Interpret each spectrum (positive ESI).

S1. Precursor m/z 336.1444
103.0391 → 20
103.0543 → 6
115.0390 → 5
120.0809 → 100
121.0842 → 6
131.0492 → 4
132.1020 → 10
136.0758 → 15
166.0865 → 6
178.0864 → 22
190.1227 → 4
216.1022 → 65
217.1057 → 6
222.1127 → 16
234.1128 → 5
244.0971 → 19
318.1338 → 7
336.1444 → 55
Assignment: The ion is C17H22NO6+. (p = 0.97). Eluted at 3.1 min.
Peak formulas, by exact mass: 103.0391: C4H7O3+; 103.0543: C8H7+; 115.0390: C5H7O3+; 131.0492: C9H7O+; 132.1020: C6H14NO2+; 136.0758: C8H10NO+; 166.0865: C9H12NO2+; 178.0864: C10H12NO2+; 216.1022: C13H14NO2+; 222.1127: C12H16NO3+; 234.1128: C13H16NO3+; 244.0971: C14H14NO3+ (C3H8O3 lost); 318.1338: C17H20NO5+ (H2O lost); 336.1444: precursor

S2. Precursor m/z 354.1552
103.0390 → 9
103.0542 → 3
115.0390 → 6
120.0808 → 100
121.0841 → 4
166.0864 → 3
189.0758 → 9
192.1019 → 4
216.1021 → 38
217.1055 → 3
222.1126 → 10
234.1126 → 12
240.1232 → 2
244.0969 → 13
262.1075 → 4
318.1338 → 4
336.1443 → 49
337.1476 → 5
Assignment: Ion C17H24NO7+, likely [M+H]+ of C17H23NO7; structure open. Likely class: Carboxylic acids and derivatives. (p = 1.00). Eluted at 3.2 min.
Peak formulas, by exact mass: 103.0390: C4H7O3+; 115.0390: C5H7O3+; 189.0758: C8H13O5+; 216.1021: C13H14NO2+; 222.1126: C12H16NO3+; 234.1126: C13H16NO3+; 244.0969: C14H14NO3+; 318.1338: C17H20NO5+ (2 H2O lost); 336.1443: C17H22NO6+ (H2O lost)

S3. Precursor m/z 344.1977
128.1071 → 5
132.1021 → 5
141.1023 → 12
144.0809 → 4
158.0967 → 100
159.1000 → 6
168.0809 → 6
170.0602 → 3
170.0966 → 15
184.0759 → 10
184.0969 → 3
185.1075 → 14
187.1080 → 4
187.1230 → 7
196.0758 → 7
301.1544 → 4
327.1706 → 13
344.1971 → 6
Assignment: Ion C19H26N3O3+, likely [M+H]+ of C19H25N3O3; structure open. Likely class: Carboxylic acids and derivatives. (p = 1.00). Eluted at 3.2 min.
Possible structures for C19H25N3O3 [M+H]+ (probability): CCC(C)C(NC(=O)C1Cc2c([nH]c3ccccc23)C(C)N1)C(=O)O (in silico) 11%; CC(C)CC(NC(=O)C1Cc2c([nH]c3ccccc23)C(C)N1)C(=O)O (in silico) 3%; something else 86%
Peak formulas, by exact mass: 128.1071: C7H14NO+; 132.1021: C6H14NO2+; 141.1023: C7H13N2O+; 144.0809: C10H10N+; 158.0967: C11H12N+; 168.0809: C12H10N+; 170.0966: C12H12N+; 184.0759: C12H10NO+; 185.1075: C12H13N2+; 187.1080: C8H15N2O3+; 187.1230: C12H15N2+; 196.0758: C13H10NO+; 327.1706: C19H23N2O3+ (NH3 lost); 344.1971: precursor

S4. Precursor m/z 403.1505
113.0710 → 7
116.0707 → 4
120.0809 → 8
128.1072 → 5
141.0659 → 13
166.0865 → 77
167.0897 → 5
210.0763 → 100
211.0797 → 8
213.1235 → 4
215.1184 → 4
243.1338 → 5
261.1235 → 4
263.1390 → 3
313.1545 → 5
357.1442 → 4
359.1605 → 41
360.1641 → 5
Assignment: Ion C20H23N2O7+, likely [M+H]+ of C20H22N2O7; structure open. Likely class: Carboxylic acids and derivatives. (p = 0.87). Eluted at 3.2 min.
Peak formulas, by exact mass: 113.0710: C5H9N2O+; 128.1072: C7H14NO+; 141.0659: C6H9N2O2+; 166.0865: C9H12NO2+; 210.0763: C10H12NO4+; 215.1184: C13H15N2O+; 313.1545: C18H21N2O3+ (C2H2O4 lost); 359.1605: C19H23N2O5+ (CO2 lost)

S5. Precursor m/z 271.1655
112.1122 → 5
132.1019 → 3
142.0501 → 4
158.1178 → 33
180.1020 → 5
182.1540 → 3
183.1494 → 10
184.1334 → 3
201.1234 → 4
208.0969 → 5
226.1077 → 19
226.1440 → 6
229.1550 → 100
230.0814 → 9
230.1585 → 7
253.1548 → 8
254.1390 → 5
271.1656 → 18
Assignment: Ion C13H23N2O4+, likely [M+H]+ of C13H22N2O4; structure open. Likely class: Carboxylic acids and derivatives. (p = 0.83). Eluted at 3.2 min.
Peak formulas, by exact mass: 112.1122: C7H14N+; 142.0501: C6H8NO3+; 158.1178: C8H16NO2+; 180.1020: C10H14NO2+ (C3H9NO2 lost); 183.1494: C10H19N2O+ (C3H4O3 lost); 208.0969: C11H14NO3+ (C2H9NO lost); 226.1077: C11H16NO4+ (C2H7N lost); 226.1440: C12H20NO3+ (CH3NO lost); 229.1550: C11H21N2O3+ (C2H2O lost); 253.1548: C13H21N2O3+ (H2O lost); 254.1390: C13H20NO4+ (NH3 lost); 271.1656: precursor

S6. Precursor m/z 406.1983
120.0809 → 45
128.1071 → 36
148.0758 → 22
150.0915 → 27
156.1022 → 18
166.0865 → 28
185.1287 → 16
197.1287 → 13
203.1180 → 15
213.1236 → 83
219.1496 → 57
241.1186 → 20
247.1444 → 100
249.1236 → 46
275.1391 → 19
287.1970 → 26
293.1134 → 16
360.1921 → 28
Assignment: Ion C20H28N3O6+, likely [M+H]+ of C20H27N3O6; structure open. (p = 0.97). Eluted at 3.2 min.
Peak formulas, by exact mass: 128.1071: C7H14NO+; 148.0758: C9H10NO+; 150.0915: C9H12NO+; 156.1022: C8H14NO2+; 166.0865: C9H12NO2+; 185.1287: C9H17N2O2+; 197.1287: C10H17N2O2+; 203.1180: C12H15N2O+; 213.1236: C10H17N2O3+; 219.1496: C13H19N2O+; 241.1186: C11H17N2O4+; 247.1444: C14H19N2O2+; 249.1236: C13H17N2O3+; 275.1391: C15H19N2O3+; 293.1134: C14H17N2O5+; 360.1921: C19H26N3O4+ (CH2O2 lost)

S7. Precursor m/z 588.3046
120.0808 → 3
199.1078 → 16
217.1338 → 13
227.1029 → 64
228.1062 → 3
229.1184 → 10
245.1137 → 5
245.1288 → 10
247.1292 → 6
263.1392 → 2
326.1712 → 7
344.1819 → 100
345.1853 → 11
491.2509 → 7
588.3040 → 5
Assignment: Ion C29H42N5O8+, likely [M+H]+ of C29H41N5O8; structure open. Likely class: Polypeptides. (p = 0.96). Eluted at 3.3 min.
Peak formulas, by exact mass: 199.1078: C9H15N2O3+; 217.1338: C13H17N2O+; 227.1029: C10H15N2O4+; 229.1184: C10H17N2O4+; 245.1137: C10H17N2O5+; 245.1288: C14H17N2O2+; 247.1292: C10H19N2O5+; 326.1712: C15H24N3O5+; 344.1819: C15H26N3O6+; 491.2509: C24H35N4O7+ (C5H7NO lost); 588.3040: precursor

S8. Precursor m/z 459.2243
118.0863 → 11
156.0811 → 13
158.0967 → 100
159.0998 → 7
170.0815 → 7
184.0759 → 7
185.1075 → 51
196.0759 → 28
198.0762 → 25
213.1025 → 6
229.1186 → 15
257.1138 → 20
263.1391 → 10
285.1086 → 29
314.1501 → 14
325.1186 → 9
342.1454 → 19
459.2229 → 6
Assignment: Ion C23H31N4O6+, likely [M+H]+ of C23H30N4O6; structure open. Likely class: Carboxylic acids and derivatives. (p = 0.98). Eluted at 3.4 min.
Peak formulas, by exact mass: 118.0863: C5H12NO2+; 156.0811: C11H10N+; 158.0967: C11H12N+; 170.0815: C8H12NO3+; 184.0759: C12H10NO+; 185.1075: C12H13N2+; 196.0759: C13H10NO+; 198.0762: C9H12NO4+; 213.1025: C13H13N2O+; 229.1186: C10H17N2O4+; 257.1138: C11H17N2O5+; 263.1391: C14H19N2O3+; 285.1086: C12H17N2O6+; 314.1501: C17H20N3O3+; 325.1186: C18H17N2O4+; 342.1454: C18H20N3O4+; 459.2229: precursor

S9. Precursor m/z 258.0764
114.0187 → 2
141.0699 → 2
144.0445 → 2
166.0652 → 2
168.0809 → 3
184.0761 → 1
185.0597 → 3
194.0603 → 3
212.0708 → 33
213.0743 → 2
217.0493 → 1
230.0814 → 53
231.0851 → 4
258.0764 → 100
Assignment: Ion C14H12NO4+, likely [M+H]+ of C14H11NO4; structure open. (p = 1.00). Eluted at 3.4 min.
Peak formulas, by exact mass: 166.0652: C12H8N+ (C2H4O4 lost); 168.0809: C12H10N+ (C2H2O4 lost); 185.0597: C12H9O2+ (C2H3NO2 lost); 194.0603: C13H8NO+ (CH2O2 + H2O lost); 212.0708: C13H10NO2+ (CH2O2 lost); 230.0814: C13H12NO3+ (CO lost); 258.0764: precursor

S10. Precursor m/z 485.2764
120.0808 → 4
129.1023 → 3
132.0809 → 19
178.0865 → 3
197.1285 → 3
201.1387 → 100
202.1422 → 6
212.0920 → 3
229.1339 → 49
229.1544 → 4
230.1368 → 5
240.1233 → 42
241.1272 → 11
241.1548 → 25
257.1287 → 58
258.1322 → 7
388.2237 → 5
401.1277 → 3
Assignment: Ion C26H37N4O5+, likely [M+H]+ of C26H36N4O5; structure open. Likely class: Carboxylic acids and derivatives. (p = 0.92). Eluted at 3.5 min.
Peak formulas, by exact mass: 132.0809: C9H10N+; 201.1387: C13H17N2+; 229.1339: C14H17N2O+; 240.1233: C12H18NO4+; 241.1548: C12H21N2O3+; 257.1287: C15H17N2O2+; 388.2237: C21H30N3O4+ (C5H7NO lost)

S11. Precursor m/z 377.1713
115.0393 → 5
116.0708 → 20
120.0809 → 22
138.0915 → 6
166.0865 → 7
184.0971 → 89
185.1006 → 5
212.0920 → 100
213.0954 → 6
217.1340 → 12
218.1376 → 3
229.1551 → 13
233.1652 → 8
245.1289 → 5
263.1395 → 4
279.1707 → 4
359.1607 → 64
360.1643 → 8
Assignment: Ion C19H25N2O6+, likely [M+H]+ of C19H24N2O6; structure open. Likely class: Carboxylic acids and derivatives. (p = 0.98). Eluted at 3.6 min.
Possible structures for C19H24N2O6 [M+H]+ (probability): O=C(O)CCCC(=O)N1CCCC1C(=O)NC(Cc1ccccc1)C(=O)O (in silico) 16%; something else 84%
Peak formulas, by exact mass: 115.0393: C5H7O3+; 116.0708: C5H10NO2+; 138.0915: C8H12NO+; 166.0865: C9H12NO2+; 184.0971: C9H14NO3+; 212.0920: C10H14NO4+; 217.1340: C13H17N2O+; 229.1551: C11H21N2O3+; 233.1652: C14H21N2O+; 245.1289: C14H17N2O2+; 359.1607: C19H23N2O5+ (H2O lost)

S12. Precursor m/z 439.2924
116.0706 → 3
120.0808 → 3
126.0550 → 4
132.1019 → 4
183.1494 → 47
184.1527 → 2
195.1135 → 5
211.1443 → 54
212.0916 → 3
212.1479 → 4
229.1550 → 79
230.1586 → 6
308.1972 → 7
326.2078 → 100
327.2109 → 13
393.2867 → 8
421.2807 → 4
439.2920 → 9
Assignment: Ion C22H39N4O5+, likely [M+H]+ of C22H38N4O5; structure open. Likely class: Polypeptides. (p = 0.99). Eluted at 3.6 min.
Possible structures for C22H38N4O5 [M+H]+ (probability): CC(C)CC(N)C(=O)N1CCCC1C(=O)N1CCCC1C(=O)NC(CC(C)C)C(=O)O 9%; CCC(C)C(N)C(=O)N1CCCC1C(=O)N1CCCC1C(=O)NC(CC(C)C)C(=O)O (in silico) 7%; CCC(C)C(NC(=O)C1CCCN1C(=O)C1CCCN1C(=O)C(N)CC(C)C)C(=O)O (in silico) 4%; CCC(C)C(N)C(=O)N1CCCC1C(=O)N1CCCC1C(=O)NC(C(=O)O)C(C)CC (in silico) 4%; something else 76%
Peak formulas, by exact mass: 183.1494: C10H19N2O+; 195.1135: C10H15N2O2+; 211.1443: C11H19N2O2+; 229.1550: C11H21N2O3+; 308.1972: C16H26N3O3+; 326.2078: C16H28N3O4+; 393.2867: C21H37N4O3+ (CH2O2 lost); 439.2920: precursor

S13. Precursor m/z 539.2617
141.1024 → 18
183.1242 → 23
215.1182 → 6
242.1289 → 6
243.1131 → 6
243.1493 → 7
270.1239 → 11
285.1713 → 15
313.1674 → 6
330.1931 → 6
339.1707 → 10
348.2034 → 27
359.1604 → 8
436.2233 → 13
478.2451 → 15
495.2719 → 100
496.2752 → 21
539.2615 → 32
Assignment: Ion C27H35N6O6+, likely [M+H]+ of C27H34N6O6; structure open. Likely class: Carboxylic acids and derivatives. (p = 0.95). Eluted at 3.7 min.
Peak formulas, by exact mass: 141.1024: C7H13N2O+; 183.1242: C8H15N4O+; 215.1182: C13H15N2O+; 242.1289: C14H16N3O+; 243.1131: C14H15N2O2+; 243.1493: C15H19N2O+; 270.1239: C15H16N3O2+; 285.1713: C16H21N4O+; 330.1931: C17H24N5O2+; 339.1707: C20H23N2O3+; 348.2034: C17H26N5O3+; 436.2233: C25H30N3O4+; 478.2451: C26H32N5O4+ (CH3NO2 lost); 495.2719: C26H35N6O4+ (CO2 lost); 539.2615: precursor

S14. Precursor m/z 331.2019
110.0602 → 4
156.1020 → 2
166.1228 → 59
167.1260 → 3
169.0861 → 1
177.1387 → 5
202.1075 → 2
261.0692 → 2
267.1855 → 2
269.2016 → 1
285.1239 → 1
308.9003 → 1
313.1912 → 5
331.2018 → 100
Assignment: Ion C19H27N2O3+, likely [M+H]+ of C19H26N2O3; structure open. (p = 0.83). Eluted at 3.9 min.
Peak formulas, by exact mass: 110.0602: C6H8NO+; 156.1020: C8H14NO2+; 166.1228: C10H16NO+; 177.1387: C11H17N2+; 313.1912: C19H25N2O2+ (H2O lost); 331.2018: precursor

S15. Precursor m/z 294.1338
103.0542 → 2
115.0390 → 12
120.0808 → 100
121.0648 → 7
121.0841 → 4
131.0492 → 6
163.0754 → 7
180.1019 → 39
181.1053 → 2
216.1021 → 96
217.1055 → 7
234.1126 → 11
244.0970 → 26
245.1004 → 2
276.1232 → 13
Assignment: Ion C15H20NO5+, likely [M+H]+ of C15H19NO5; structure open. Likely class: Carboxylic acids and derivatives. (p = 1.00). Eluted at 4.0 min.
Possible structures for C15H19NO5 [M+H]+ (probability): COC(=O)C(Cc1ccccc1)NC(=O)CC(C)C(=O)O 6%; COC(=O)C(Cc1ccccc1)NC(=O)CCCC(=O)O 5%; COC(=O)C(Cc1ccccc1)NC(=O)C(C)CC(=O)O 5%; something else 84%
Peak formulas, by exact mass: 115.0390: C5H7O3+; 121.0648: C8H9O+; 131.0492: C9H7O+; 163.0754: C10H11O2+; 180.1019: C10H14NO2+; 216.1021: C13H14NO2+ (C2H6O3 lost); 234.1126: C13H16NO3+ (C2H4O2 lost); 244.0970: C14H14NO3+ (CH6O2 lost); 276.1232: C15H18NO4+ (H2O lost)

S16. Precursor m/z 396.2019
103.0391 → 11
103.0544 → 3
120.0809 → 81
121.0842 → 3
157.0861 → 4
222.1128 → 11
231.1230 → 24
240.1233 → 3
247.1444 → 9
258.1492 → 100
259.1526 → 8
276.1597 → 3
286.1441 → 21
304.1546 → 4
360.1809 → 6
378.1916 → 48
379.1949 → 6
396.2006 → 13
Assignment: Ion C20H30NO7+, likely [M+H]+ of C20H29NO7; structure open. Likely class: Carboxylic acids and derivatives. (p = 1.00). Eluted at 4.2 min.
Peak formulas, by exact mass: 103.0391: C4H7O3+; 157.0861: C8H13O3+; 222.1128: C12H16NO3+; 231.1230: C11H19O5+; 258.1492: C16H20NO2+; 286.1441: C17H20NO3+; 304.1546: C17H22NO4+ (C3H8O3 lost); 360.1809: C20H26NO5+ (2 H2O lost); 378.1916: C20H28NO6+ (H2O lost); 396.2006: precursor

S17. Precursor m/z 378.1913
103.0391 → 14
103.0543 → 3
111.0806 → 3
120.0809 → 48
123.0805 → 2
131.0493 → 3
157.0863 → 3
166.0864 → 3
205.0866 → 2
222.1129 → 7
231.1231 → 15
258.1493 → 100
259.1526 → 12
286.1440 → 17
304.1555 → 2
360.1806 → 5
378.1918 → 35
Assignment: The ion is C20H28NO6+. Likely class: Carboxylic acids and derivatives. (p = 0.99). Eluted at 4.2 min.
Peak formulas, by exact mass: 103.0391: C4H7O3+; 222.1129: C12H16NO3+; 231.1231: C11H19O5+; 258.1493: C16H20NO2+; 286.1440: C17H20NO3+ (C3H8O3 lost); 360.1806: C20H26NO5+ (H2O lost); 378.1918: precursor

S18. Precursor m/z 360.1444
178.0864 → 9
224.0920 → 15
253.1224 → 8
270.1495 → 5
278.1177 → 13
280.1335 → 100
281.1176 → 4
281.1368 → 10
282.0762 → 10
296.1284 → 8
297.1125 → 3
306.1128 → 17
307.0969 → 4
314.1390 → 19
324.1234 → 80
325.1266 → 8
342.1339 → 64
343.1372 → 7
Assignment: Ion C19H22NO6+, likely [M+H]+ of C19H21NO6; structure open. (p = 0.97). Eluted at 4.3 min.
Peak formulas, by exact mass: 178.0864: C10H12NO2+; 224.0920: C11H14NO4+; 253.1224: C17H17O2+; 270.1495: C17H20NO2+ (C2H2O4 lost); 278.1177: C18H16NO2+ (CH6O4 lost); 280.1335: C18H18NO2+ (CH4O4 lost); 281.1176: C18H17O3+ (CH5NO3 lost); 282.0762: C16H12NO4+ (C3H10O2 lost); 296.1284: C18H18NO3+ (CH2O2 + H2O lost); 306.1128: C19H16NO3+ (3 H2O lost); 314.1390: C18H20NO4+ (CH2O2 lost); 324.1234: C19H18NO4+ (2 H2O lost); 342.1339: C19H20NO5+ (H2O lost)

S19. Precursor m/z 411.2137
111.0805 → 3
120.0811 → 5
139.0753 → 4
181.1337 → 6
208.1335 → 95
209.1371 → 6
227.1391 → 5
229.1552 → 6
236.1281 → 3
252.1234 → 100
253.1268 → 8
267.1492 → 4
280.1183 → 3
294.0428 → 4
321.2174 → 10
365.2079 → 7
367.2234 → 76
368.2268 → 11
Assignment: Ion C20H31N2O7+, likely [M+H]+ of C20H30N2O7; structure open. Likely class: Carboxylic acids and derivatives. (p = 0.96). Eluted at 4.3 min.
Peak formulas, by exact mass: 181.1337: C10H17N2O+; 208.1335: C12H18NO2+; 227.1391: C11H19N2O3+; 229.1552: C11H21N2O3+; 252.1234: C13H18NO4+; 267.1492: C17H19N2O+; 321.2174: C18H29N2O3+ (C2H2O4 lost); 365.2079: C19H29N2O5+ (CH2O2 lost); 367.2234: C19H31N2O5+ (CO2 lost)

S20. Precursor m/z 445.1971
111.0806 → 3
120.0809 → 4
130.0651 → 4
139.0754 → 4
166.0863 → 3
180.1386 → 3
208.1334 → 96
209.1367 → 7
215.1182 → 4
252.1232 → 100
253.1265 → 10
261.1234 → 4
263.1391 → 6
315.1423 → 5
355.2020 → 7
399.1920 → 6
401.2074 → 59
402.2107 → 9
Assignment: Ion C23H29N2O7+, likely [M+H]+ of C23H28N2O7; structure open. Likely class: Carboxylic acids and derivatives. (p = 0.94). Eluted at 4.4 min.
Peak formulas, by exact mass: 130.0651: C9H8N+; 139.0754: C8H11O2+; 208.1334: C12H18NO2+; 215.1182: C13H15N2O+; 252.1232: C13H18NO4+; 261.1234: C14H17N2O3+; 263.1391: C14H19N2O3+; 355.2020: C21H27N2O3+ (C2H2O4 lost); 399.1920: C22H27N2O5+ (CH2O2 lost); 401.2074: C22H29N2O5+ (CO2 lost)

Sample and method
Source: Lysinibacillus sp. YR326
Acquired on: Q Exactive
Study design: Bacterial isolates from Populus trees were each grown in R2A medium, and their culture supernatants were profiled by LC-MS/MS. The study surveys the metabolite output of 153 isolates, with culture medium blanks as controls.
Extract: methanol-water (1:1)
Method: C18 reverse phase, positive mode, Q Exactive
Material: culture supernatant
Medium: R2A
Strain: Lysinibacillus sp. YR326
Dataset: Populus trees 153 microbial isolates
Accession: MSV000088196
